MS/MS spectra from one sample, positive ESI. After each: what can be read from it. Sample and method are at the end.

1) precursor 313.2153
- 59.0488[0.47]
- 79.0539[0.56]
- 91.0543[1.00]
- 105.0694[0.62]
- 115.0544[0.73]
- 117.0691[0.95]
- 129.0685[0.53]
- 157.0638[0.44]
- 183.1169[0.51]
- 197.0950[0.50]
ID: Composition C21H29O2+; not identified further. (p = 0.96). Retention time: 378 s.
Assigned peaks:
- 59.0488 C3H7O+
- 79.0539 C6H7+
- 91.0543 C7H7+
- 105.0694 C8H9+
- 115.0544 C9H7+
- 117.0691 C9H9+
- 157.0638 C11H9O+
- 183.1169 C14H15+
- 197.0950 C14H13O+

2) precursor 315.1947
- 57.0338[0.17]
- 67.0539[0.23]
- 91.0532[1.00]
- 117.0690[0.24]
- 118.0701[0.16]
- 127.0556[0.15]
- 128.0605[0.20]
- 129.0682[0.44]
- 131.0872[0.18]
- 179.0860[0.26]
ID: Composition C20H27O3+; not identified further. (p = 0.91). Retention time: 378 s.
Assigned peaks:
- 57.0338 C3H5O+
- 67.0539 C5H7+
- 91.0532 C7H7+
- 117.0690 C9H9+

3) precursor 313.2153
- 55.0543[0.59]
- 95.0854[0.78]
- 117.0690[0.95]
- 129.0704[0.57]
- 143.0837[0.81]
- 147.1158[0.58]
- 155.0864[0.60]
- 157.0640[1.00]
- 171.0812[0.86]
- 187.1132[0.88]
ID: Composition C21H29O2+; not identified further. (p = 0.98). Retention time: 380 s.
Assigned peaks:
- 55.0543 C4H7+
- 95.0854 C7H11+
- 117.0690 C9H9+
- 129.0704 C10H9+
- 147.1158 C11H15+
- 157.0640 C11H9O+
- 171.0812 C12H11O+

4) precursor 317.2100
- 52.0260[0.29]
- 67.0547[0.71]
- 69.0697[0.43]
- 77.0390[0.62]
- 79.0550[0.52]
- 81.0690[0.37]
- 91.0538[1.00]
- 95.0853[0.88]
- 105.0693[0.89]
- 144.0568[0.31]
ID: Ion C20H29O3+, likely [M+H]+ of C20H28O3; structure open. (p = 0.83). Retention time: 381 s.
Ranked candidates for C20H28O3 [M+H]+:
- Hardwickic acid, CC1CCC2(C)C(C(=O)O)=CCCC2C1(C)CCc1ccoc1, p=0.04
- C=C1CCC2C(C)(C)CCCC2(C)C1C1C=C(C=O)CC(=O)O1, p=0.04
- CC(C)c1ccc2c(c1)C(O)CC1C(C)(C(=O)O)CCCC21C, p=0.04
- other, p=0.88
Assigned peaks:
- 67.0547 C5H7+
- 69.0697 C5H9+
- 77.0390 C6H5+
- 79.0550 C6H7+
- 81.0690 C6H9+
- 91.0538 C7H7+
- 95.0853 C7H11+
- 105.0693 C8H9+
- 144.0568 C10H8O+•

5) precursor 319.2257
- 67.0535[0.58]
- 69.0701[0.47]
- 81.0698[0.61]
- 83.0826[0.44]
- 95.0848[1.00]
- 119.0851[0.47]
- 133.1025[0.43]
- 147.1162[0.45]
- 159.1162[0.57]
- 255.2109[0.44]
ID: Composition C20H31O3+; not identified further. (p = 1.00). Retention time: 382 s.
Assigned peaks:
- 67.0535 C5H7+
- 69.0701 C5H9+
- 81.0698 C6H9+
- 95.0848 C7H11+
- 119.0851 C9H11+
- 147.1162 C11H15+
- 159.1162 C12H15+
- 255.2109 C19H27+ loss of CH2O2 + H2O

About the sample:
Organism: Tolypocladium inflatum
Mass spectrometer: 6545 Q-TOF LC/MS
Preparation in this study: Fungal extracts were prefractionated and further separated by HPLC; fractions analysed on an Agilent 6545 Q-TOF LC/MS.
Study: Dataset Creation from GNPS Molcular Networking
